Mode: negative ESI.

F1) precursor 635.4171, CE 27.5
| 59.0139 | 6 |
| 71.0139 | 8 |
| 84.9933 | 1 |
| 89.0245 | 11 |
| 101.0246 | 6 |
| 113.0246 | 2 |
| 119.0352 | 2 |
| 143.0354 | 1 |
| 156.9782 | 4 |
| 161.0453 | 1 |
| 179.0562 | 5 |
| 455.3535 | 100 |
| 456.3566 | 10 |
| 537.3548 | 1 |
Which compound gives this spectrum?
Ion formula probably C36H59O9-.
Annotated peaks: 59.0139 = C2H3O2-; 71.0139 = C3H3O2-; 89.0245 = C3H5O3-; 101.0246 = C4H5O3-; 179.0562 = C6H11O6-; 455.3535 = C30H47O3-

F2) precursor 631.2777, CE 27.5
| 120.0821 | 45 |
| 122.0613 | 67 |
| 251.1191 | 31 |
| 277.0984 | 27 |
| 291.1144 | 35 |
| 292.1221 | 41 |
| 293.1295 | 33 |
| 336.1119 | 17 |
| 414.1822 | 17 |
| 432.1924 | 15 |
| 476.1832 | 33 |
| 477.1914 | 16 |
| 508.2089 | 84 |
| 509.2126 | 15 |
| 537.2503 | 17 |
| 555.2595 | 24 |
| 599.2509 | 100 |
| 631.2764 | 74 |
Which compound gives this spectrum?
Likely formula C34H40N4O8 ([M-H]-, ion C34H39N4O8-). Likely class: Tetrapyrroles and derivatives.
Annotated peaks: 120.0821 = C8H10N-; 122.0613 = C7H8NO-; 251.1191 = C16H15N2O-; 277.0984 = C17H13N2O2-; 291.1144 = C18H15N2O2-; 292.1221 = C18H16N2O2-•; 293.1295 = C18H17N2O2-; 336.1119 = C19H16N2O4-•; 414.1822 = C25H24N3O3-; 432.1924 = C25H26N3O4-; 476.1832 = C26H26N3O6-; 508.2089 = C27H30N3O7-; 599.2509 = C33H35N4O7-; 631.2764 = C34H39N4O8- (precursor)
Ranked candidates for C34H40N4O8 [M-H]-: C=CC1=C(C)C(Cc2[nH]c(C3c4[nH]c(CC5NC(=O)C(C)=C5CCO)c(C)c4C(=O)C3C(=O)OC)c(CCC(=O)O)c2C)NC1=O, p=8%; C=CC1=C(C)C(C(O)c2[nH]c(C3c4[nH]c(CC5NC(=O)C(C)=C5CC)c(C)c4C(=O)C3C(=O)OC)c(CCC(=O)O)c2C)NC1=O (in silico), p=3%; not listed, p=89%

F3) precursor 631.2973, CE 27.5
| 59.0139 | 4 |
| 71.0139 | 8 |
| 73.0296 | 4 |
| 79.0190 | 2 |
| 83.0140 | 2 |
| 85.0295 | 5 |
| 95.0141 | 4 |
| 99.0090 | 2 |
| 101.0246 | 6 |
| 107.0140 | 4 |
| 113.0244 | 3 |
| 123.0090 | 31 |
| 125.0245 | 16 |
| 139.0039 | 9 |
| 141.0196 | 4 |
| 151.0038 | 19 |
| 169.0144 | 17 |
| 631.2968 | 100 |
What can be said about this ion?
Ion formula probably C30H47O14-.
Annotated peaks: 59.0139 = C2H3O2-; 71.0139 = C3H3O2-; 73.0296 = C3H5O2-; 79.0190 = C5H3O-; 83.0140 = C4H3O2-; 85.0295 = C4H5O2-; 95.0141 = C5H3O2-; 99.0090 = C4H3O3-; 101.0246 = C4H5O3-; 113.0244 = C5H5O3-; 125.0245 = C6H5O3-; 141.0196 = C6H5O4-; 169.0144 = C7H5O5-; 631.2968 = C30H47O14- (precursor)

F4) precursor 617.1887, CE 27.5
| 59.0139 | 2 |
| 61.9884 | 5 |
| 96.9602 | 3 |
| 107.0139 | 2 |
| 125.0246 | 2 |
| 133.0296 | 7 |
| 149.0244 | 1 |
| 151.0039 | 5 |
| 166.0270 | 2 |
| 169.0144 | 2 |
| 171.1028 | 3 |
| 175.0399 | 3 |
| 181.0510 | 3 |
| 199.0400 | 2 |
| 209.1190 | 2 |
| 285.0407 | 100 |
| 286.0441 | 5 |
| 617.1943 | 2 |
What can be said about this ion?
No annotation.

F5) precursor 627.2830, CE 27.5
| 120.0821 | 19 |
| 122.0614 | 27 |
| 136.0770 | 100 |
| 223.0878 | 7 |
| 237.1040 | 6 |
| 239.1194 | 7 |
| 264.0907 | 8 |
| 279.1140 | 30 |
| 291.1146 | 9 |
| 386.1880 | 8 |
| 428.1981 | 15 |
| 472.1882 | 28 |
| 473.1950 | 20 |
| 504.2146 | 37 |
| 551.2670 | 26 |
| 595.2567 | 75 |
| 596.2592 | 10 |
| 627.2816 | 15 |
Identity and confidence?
Likely formula C35H40N4O7 ([M-H]-, ion C35H39N4O7-). Likely class: Tetrapyrroles and derivatives.
Annotated peaks: 120.0821 = C8H10N-; 122.0614 = C7H8NO-; 136.0770 = C8H10NO-; 223.0878 = C14H11N2O-; 237.1040 = C15H13N2O-; 239.1194 = C15H15N2O-; 279.1140 = C17H15N2O2-; 291.1146 = C18H15N2O2-; 386.1880 = C24H24N3O2-; 428.1981 = C26H26N3O3-; 472.1882 = C27H26N3O5-; 504.2146 = C28H30N3O6-; 551.2670 = C33H35N4O4-; 595.2567 = C34H35N4O6-; 627.2816 = C35H39N4O7- (precursor)
Ranked candidates for C35H40N4O7 [M-H]-: C=CC1=C(C)C(Cc2[nH]c(C3c4[nH]c(Cc5[nH]c(C=O)c(C)c5CC)c(C)c4C(=O)C3C(=O)OC)c(CCC(=O)O)c2C)NC1=O (in silico), p=16%; not listed, p=84%

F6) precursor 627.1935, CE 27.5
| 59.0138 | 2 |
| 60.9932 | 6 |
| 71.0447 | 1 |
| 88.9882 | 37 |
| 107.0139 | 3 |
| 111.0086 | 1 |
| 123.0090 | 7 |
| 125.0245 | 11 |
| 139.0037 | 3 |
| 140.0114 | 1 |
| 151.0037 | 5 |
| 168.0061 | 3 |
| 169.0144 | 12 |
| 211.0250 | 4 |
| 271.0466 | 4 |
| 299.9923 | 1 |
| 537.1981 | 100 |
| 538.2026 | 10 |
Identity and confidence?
The ion is C28H35O16-.
Annotated peaks: 60.9932 = CHO3-; 88.9882 = C2HO4-; 125.0245 = C6H5O3-; 169.0144 = C7H5O5-; 211.0250 = C9H7O6-; 271.0466 = C11H11O8-; 537.1981 = C26H33O12-

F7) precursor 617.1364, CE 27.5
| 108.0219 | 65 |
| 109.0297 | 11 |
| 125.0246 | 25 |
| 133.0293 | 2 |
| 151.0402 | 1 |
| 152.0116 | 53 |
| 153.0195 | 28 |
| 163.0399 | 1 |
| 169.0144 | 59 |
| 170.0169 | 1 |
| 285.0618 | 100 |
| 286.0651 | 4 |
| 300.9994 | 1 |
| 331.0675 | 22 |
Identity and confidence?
Best formula C25H30O18 as [M-H]-; not identified further.
Annotated peaks: 108.0219 = C6H4O2-•; 109.0297 = C6H5O2-; 125.0246 = C6H5O3-; 152.0116 = C7H4O4-•; 153.0195 = C7H5O4-; 169.0144 = C7H5O5-; 285.0618 = C12H13O8-; 331.0675 = C13H15O10-

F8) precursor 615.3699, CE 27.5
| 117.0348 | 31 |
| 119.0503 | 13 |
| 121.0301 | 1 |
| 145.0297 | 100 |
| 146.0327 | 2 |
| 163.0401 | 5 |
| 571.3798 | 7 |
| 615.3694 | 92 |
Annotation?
Likely formula C39H52O6 ([M-H]-, ion C39H51O6-).
Annotated peaks: 117.0348 = C8H5O-; 119.0503 = C8H7O-; 145.0297 = C9H5O2-; 163.0401 = C9H7O3-; 571.3798 = C38H51O4-; 615.3694 = C39H51O6- (precursor)

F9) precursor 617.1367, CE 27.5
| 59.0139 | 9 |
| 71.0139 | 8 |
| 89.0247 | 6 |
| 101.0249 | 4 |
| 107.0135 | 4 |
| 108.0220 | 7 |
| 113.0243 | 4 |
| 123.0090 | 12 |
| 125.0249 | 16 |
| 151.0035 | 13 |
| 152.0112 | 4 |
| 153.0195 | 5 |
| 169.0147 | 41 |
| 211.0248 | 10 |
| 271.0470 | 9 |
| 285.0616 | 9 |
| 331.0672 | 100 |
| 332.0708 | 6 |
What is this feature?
Formula only (level 4): C25H30O18, [M-H]-.
Annotated peaks: 59.0139 = C2H3O2-; 71.0139 = C3H3O2-; 89.0247 = C3H5O3-; 101.0249 = C4H5O3-; 125.0249 = C6H5O3-; 153.0195 = C7H5O4-; 169.0147 = C7H5O5-; 211.0248 = C9H7O6-; 271.0470 = C11H11O8-; 285.0616 = C12H13O8-; 331.0672 = C13H15O10-

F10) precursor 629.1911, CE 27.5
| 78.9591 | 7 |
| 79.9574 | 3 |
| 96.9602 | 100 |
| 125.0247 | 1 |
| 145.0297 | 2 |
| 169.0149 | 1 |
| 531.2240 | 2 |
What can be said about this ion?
No annotation.

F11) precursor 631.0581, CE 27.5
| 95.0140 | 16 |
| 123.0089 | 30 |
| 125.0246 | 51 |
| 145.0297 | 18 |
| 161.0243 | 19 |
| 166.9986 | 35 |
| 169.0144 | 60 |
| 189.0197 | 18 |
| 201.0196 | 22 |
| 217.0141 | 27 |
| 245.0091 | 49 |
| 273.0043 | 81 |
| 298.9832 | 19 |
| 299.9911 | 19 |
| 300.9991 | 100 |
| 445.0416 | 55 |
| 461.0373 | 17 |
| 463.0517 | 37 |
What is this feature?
Likely formula C27H20O18 ([M-H]-, ion C27H19O18-). Likely class: Tannins.
Annotated peaks: 95.0140 = C5H3O2-; 125.0246 = C6H5O3-; 145.0297 = C9H5O2-; 161.0243 = C9H5O3-; 169.0144 = C7H5O5-; 445.0416 = C20H13O12-; 461.0373 = C20H13O13-; 463.0517 = C20H15O13-

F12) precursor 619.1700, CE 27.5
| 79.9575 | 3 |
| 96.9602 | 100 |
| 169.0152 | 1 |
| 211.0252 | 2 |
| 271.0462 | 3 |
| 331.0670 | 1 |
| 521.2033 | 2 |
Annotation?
Not annotated.

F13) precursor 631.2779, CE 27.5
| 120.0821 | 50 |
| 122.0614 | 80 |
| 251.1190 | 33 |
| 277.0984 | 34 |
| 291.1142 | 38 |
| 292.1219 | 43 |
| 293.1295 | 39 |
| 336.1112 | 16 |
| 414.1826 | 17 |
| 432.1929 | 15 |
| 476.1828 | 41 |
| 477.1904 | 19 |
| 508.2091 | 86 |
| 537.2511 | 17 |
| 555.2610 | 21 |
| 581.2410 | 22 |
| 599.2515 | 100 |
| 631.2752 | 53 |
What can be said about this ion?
Likely formula C34H40N4O8 ([M-H]-, ion C34H39N4O8-). Likely class: Tetrapyrroles and derivatives.
Annotated peaks: 120.0821 = C8H10N-; 122.0614 = C7H8NO-; 251.1190 = C16H15N2O-; 277.0984 = C17H13N2O2-; 291.1142 = C18H15N2O2-; 292.1219 = C18H16N2O2-•; 293.1295 = C18H17N2O2-; 336.1112 = C19H16N2O4-•; 414.1826 = C25H24N3O3-; 432.1929 = C25H26N3O4-; 476.1828 = C26H26N3O6-; 477.1904 = C26H27N3O6-•; 508.2091 = C27H30N3O7-; 555.2610 = C32H35N4O5-; 581.2410 = C33H33N4O6-; 599.2515 = C33H35N4O7-; 631.2752 = C34H39N4O8- (precursor)
Ranked candidates for C34H40N4O8 [M-H]-: C=CC1=C(C)C(Cc2[nH]c(C3c4[nH]c(CC5NC(=O)C(C)=C5CCO)c(C)c4C(=O)C3C(=O)OC)c(CCC(=O)O)c2C)NC1=O, p=8%; C=CC1=C(C)C(C(O)c2[nH]c(C3c4[nH]c(CC5NC(=O)C(C)=C5CC)c(C)c4C(=O)C3C(=O)OC)c(CCC(=O)O)c2C)NC1=O (in silico), p=3%; not listed, p=89%

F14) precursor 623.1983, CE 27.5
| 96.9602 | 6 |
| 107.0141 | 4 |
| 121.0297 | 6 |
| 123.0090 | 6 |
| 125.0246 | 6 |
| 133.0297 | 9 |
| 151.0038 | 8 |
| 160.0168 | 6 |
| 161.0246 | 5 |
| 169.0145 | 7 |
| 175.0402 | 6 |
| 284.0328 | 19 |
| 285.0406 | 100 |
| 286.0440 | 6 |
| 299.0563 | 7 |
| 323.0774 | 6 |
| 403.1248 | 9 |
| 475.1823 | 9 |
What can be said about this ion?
The ion is C29H35O15-.
Annotated peaks: 121.0297 = C7H5O2-; 125.0246 = C6H5O3-; 133.0297 = C8H5O2-; 161.0246 = C9H5O3-; 169.0145 = C7H5O5-; 175.0402 = C10H7O3-; 284.0328 = C15H8O6-•; 285.0406 = C15H9O6-; 299.0563 = C16H11O6-; 323.0774 = C15H15O8-; 403.1248 = C17H23O11-; 475.1823 = C21H31O12-

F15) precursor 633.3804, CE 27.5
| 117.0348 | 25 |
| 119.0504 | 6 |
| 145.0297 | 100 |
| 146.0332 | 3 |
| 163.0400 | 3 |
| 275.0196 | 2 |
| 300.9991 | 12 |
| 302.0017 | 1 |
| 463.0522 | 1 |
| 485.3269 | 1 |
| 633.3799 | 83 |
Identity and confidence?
Likely formula C39H54O7 ([M-H]-, ion C39H53O7-).
Annotated peaks: 117.0348 = C8H5O-; 119.0504 = C8H7O-; 145.0297 = C9H5O2-; 633.3799 = C39H53O7- (precursor)
Ranked candidates for C39H54O7 [M-H]-: 3-O-trans-p-coumaroyltormentic acid, CC1CCC2(C(=O)O)CCC3(C)C(=CCC4C5(C)CC(O)C(OC(=O)C=Cc6ccc(O)cc6)C(C)(C)C5CCC43C)C2C1(C)O, p=18%; 3-O-Coumaroylarjunolic acid, CC1(C)CCC2(C(=O)O)CCC3(C)C(=CCC4C5(C)CC(O)C(OC(=O)C=Cc6ccc(O)cc6)C(C)(CO)C5CCC43C)C2C1, p=4%; CC12C=C3CC(=O)C4C(C)(COC(=O)C=Cc5ccc(O)cc5)C(O)CCC4(C)C3CCC1C1(C)CCC(O)C(C)(CO)C1CC2, p=3%; not listed, p=75%

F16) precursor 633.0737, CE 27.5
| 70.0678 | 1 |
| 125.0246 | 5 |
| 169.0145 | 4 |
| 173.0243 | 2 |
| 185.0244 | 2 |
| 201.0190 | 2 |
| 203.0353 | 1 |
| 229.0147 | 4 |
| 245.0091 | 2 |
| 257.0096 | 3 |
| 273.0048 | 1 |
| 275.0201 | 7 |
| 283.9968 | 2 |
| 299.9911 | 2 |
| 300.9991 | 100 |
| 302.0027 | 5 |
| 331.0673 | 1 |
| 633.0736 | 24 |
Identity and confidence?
Likely formula C27H22O18 ([M-H]-, ion C27H21O18-). Likely class: Tannins.
Annotated peaks: 125.0246 = C6H5O3-; 275.0201 = C13H7O7-; 633.0736 = C27H21O18- (precursor)

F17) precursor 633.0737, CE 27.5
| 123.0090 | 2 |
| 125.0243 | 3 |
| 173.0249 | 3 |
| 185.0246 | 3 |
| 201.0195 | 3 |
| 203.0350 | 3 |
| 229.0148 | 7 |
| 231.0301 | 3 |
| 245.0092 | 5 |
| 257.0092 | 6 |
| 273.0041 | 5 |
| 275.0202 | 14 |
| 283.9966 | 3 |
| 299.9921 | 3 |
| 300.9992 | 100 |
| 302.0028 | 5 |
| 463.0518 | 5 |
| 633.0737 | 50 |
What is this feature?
Likely formula C27H22O18 ([M-H]-, ion C27H21O18-). Likely class: Tannins.
Annotated peaks: 275.0202 = C13H7O7-; 463.0518 = C20H15O13-; 633.0737 = C27H21O18- (precursor)

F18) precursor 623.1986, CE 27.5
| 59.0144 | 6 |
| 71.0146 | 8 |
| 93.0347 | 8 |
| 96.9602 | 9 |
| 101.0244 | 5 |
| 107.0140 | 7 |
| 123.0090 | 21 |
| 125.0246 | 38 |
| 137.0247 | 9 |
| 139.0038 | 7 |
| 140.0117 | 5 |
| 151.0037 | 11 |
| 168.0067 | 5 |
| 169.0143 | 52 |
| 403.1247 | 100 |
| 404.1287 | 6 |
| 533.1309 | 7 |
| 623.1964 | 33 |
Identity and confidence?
Likely formula C29H36O15 ([M-H]-, ion C29H35O15-).
Annotated peaks: 59.0144 = C2H3O2-; 71.0146 = C3H3O2-; 93.0347 = C6H5O-; 101.0244 = C4H5O3-; 125.0246 = C6H5O3-; 137.0247 = C7H5O3-; 169.0143 = C7H5O5-; 403.1247 = C17H23O11-; 533.1309 = C25H25O13-; 623.1964 = C29H35O15- (precursor)

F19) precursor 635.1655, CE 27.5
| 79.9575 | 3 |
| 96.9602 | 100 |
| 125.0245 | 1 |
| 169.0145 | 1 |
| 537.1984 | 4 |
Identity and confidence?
Best formula C26H36O16S as [M-H]-; not identified further.
Annotated peaks: 96.9602 = HO4S-

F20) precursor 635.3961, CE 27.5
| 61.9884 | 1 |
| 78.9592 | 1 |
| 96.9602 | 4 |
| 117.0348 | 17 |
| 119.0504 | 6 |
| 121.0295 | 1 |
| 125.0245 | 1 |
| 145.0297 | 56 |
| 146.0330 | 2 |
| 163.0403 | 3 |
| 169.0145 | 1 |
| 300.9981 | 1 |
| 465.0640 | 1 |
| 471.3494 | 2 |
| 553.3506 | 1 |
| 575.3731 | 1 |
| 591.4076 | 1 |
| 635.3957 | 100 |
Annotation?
Likely formula C39H56O7 ([M-H]-, ion C39H55O7-).
Annotated peaks: 117.0348 = C8H5O-; 119.0504 = C8H7O-; 145.0297 = C9H5O2-; 163.0403 = C9H7O3-; 635.3957 = C39H55O7- (precursor)

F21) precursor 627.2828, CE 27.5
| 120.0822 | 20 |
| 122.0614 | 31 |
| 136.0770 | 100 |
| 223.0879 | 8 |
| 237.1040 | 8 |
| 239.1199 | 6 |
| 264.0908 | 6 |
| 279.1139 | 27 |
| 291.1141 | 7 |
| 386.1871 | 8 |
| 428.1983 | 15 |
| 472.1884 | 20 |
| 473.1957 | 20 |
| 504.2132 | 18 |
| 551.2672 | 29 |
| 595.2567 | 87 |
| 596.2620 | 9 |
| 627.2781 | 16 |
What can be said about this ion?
Likely formula C35H40N4O7 ([M-H]-, ion C35H39N4O7-). Likely class: Tetrapyrroles and derivatives.
Annotated peaks: 120.0822 = C8H10N-; 122.0614 = C7H8NO-; 136.0770 = C8H10NO-; 223.0879 = C14H11N2O-; 237.1040 = C15H13N2O-; 239.1199 = C15H15N2O-; 279.1139 = C17H15N2O2-; 291.1141 = C18H15N2O2-; 386.1871 = C24H24N3O2-; 428.1983 = C26H26N3O3-; 472.1884 = C27H26N3O5-; 473.1957 = C27H27N3O5-•; 551.2672 = C33H35N4O4-; 595.2567 = C34H35N4O6-; 627.2781 = C35H39N4O7- (precursor)
Ranked candidates for C35H40N4O7 [M-H]-: C=CC1=C(C)C(Cc2[nH]c(C3c4[nH]c(Cc5[nH]c(C=O)c(C)c5CC)c(C)c4C(=O)C3C(=O)OC)c(CCC(=O)O)c2C)NC1=O (in silico), p=16%; not listed, p=84%

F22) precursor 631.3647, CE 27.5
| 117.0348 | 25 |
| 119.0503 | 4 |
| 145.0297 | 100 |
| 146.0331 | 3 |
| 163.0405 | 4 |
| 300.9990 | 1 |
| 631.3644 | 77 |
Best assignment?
Likely formula C39H52O7 ([M-H]-, ion C39H51O7-).
Annotated peaks: 117.0348 = C8H5O-; 145.0297 = C9H5O2-; 631.3644 = C39H51O7- (precursor)
Ranked candidates for C39H52O7 [M-H]-: C=C1C(C)CCC2(C(=O)O)CCC3(C)C(=CCC4C5(C)CC(O)C(O)C(C)(COC(=O)C=Cc6ccc(O)cc6)C5CCC43C)C12, p=8%; 3-O-trans-p-coumaroyl actinidic acid, C=C1CCC2(C(=O)O)CCC3(C)C(=CCC4C5(C)CC(O)C(OC(=O)C=Cc6ccc(O)cc6)C(C)(CO)C5CCC43C)C2C1C, p=4%; not listed, p=88%

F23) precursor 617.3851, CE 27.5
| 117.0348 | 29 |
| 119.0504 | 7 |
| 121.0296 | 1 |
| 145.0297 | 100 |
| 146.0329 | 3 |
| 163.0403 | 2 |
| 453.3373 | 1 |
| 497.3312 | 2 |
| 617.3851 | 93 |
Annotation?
[M-H]- of C39H54O6. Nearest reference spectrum 3-O-E-p-coumaroyl alphitolic acid, C=C(C)C1CCC2(C(=O)O)CCC3(C)C(CCC4C5(C)CC(O)C(OC(=O)C=Cc6ccc(O)cc6)C(C)(C)C5CCC43C)C12; the fit is partial, so an isomer is as likely. Belongs to Lipids and lipid-like molecules > Prenol lipids. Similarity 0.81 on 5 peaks.
Annotated peaks: 119.0504 = C8H7O-; 145.0297 = C9H5O2-; 453.3373 = C30H45O3-; 617.3851 = C39H53O6- (precursor)

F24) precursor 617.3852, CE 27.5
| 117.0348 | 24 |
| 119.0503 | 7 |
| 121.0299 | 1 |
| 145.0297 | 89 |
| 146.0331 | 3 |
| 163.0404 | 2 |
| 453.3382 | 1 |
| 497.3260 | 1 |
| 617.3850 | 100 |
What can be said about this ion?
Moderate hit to 3-O-E-p-coumaroyl alphitolic acid, C=C(C)C1CCC2(C(=O)O)CCC3(C)C(CCC4C5(C)CC(O)C(OC(=O)C=Cc6ccc(O)cc6)C(C)(C)C5CCC43C)C12; C39H54O6 as [M-H]-. The formula is firmer than the structure. Belongs to Lipids and lipid-like molecules > Prenol lipids. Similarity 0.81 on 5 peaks.
Annotated peaks: 119.0503 = C8H7O-; 145.0297 = C9H5O2-; 453.3382 = C30H45O3-; 617.3850 = C39H53O6- (precursor)

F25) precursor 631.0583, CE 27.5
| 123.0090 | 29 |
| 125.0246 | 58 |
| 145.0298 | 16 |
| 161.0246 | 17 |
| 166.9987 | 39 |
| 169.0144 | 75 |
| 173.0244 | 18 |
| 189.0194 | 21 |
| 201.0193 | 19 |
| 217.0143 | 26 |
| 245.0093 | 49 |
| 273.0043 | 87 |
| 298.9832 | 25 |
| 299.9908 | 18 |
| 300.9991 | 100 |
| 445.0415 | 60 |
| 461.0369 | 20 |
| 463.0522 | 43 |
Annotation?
Likely formula C27H20O18 ([M-H]-, ion C27H19O18-). Likely class: Tannins.
Annotated peaks: 125.0246 = C6H5O3-; 145.0298 = C9H5O2-; 161.0246 = C9H5O3-; 169.0144 = C7H5O5-; 445.0415 = C20H13O12-; 461.0369 = C20H13O13-; 463.0522 = C20H15O13-

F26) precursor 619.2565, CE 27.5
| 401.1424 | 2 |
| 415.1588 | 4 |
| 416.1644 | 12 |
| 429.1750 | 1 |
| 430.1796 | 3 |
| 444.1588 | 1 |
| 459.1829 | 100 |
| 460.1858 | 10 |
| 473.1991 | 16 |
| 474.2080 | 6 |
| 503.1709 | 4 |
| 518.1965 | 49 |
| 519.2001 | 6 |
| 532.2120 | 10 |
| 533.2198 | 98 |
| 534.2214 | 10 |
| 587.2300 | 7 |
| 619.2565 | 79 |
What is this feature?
Not annotated.

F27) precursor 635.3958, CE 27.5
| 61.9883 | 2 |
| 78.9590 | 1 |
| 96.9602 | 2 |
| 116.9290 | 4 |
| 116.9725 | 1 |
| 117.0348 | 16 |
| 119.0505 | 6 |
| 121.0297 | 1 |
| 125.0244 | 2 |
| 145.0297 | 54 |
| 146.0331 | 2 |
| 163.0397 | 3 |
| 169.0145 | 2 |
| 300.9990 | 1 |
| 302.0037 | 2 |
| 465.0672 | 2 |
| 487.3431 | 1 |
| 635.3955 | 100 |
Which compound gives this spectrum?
Likely formula C39H56O7 ([M-H]-, ion C39H55O7-).
Annotated peaks: 117.0348 = C8H5O-; 119.0505 = C8H7O-; 125.0244 = C6H5O3-; 145.0297 = C9H5O2-; 163.0397 = C9H7O3-; 635.3955 = C39H55O7- (precursor)

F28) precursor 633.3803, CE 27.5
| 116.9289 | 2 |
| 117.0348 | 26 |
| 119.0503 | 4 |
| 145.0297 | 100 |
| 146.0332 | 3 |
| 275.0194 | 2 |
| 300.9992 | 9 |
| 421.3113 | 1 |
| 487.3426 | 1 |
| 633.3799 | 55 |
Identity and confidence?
Likely formula C39H54O7 ([M-H]-, ion C39H53O7-).
Annotated peaks: 117.0348 = C8H5O-; 145.0297 = C9H5O2-; 633.3799 = C39H53O7- (precursor)
Ranked candidates for C39H54O7 [M-H]-: 3-O-trans-p-coumaroyltormentic acid, CC1CCC2(C(=O)O)CCC3(C)C(=CCC4C5(C)CC(O)C(OC(=O)C=Cc6ccc(O)cc6)C(C)(C)C5CCC43C)C2C1(C)O, p=18%; 3-O-Coumaroylarjunolic acid, CC1(C)CCC2(C(=O)O)CCC3(C)C(=CCC4C5(C)CC(O)C(OC(=O)C=Cc6ccc(O)cc6)C(C)(CO)C5CCC43C)C2C1, p=4%; CC12C=C3CC(=O)C4C(C)(COC(=O)C=Cc5ccc(O)cc5)C(O)CCC4(C)C3CCC1C1(C)CCC(O)C(C)(CO)C1CC2, p=3%; not listed, p=75%

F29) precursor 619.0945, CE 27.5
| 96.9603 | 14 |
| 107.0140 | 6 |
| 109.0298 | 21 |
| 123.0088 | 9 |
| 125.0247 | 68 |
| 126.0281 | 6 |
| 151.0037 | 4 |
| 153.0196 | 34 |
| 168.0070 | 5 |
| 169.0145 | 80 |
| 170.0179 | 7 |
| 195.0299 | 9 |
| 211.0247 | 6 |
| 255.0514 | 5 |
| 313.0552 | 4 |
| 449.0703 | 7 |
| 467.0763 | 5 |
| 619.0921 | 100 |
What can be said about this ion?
Likely formula C27H24O17 ([M-H]-, ion C27H23O17-).
Annotated peaks: 109.0298 = C6H5O2-; 125.0247 = C6H5O3-; 153.0196 = C7H5O4-; 169.0145 = C7H5O5-; 195.0299 = C9H7O5-; 211.0247 = C9H7O6-; 255.0514 = C11H11O7-; 619.0921 = C27H23O17- (precursor)
Ranked candidates for C27H24O17 [M-H]-: O=C(OCC1OC(Oc2ccc(O)c(C(=O)O)c2)C(OC(=O)c2cc(O)c(O)c(O)c2)C(O)C1O)c1cc(O)c(O)c(O)c1 (in silico), p=11%; O=C(OCC1OC(Oc2ccc(O)cc2C(=O)O)C(O)C(OC(=O)c2cc(O)c(O)c(O)c2)C1O)c1cc(O)c(O)c(O)c1, p=3%; not listed, p=86%

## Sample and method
Source given for the study: Punica granatum
MS platform: Q Exactive
Dataset: Reference metabolome of Punica granatum, several tissues, redundant spectra removed
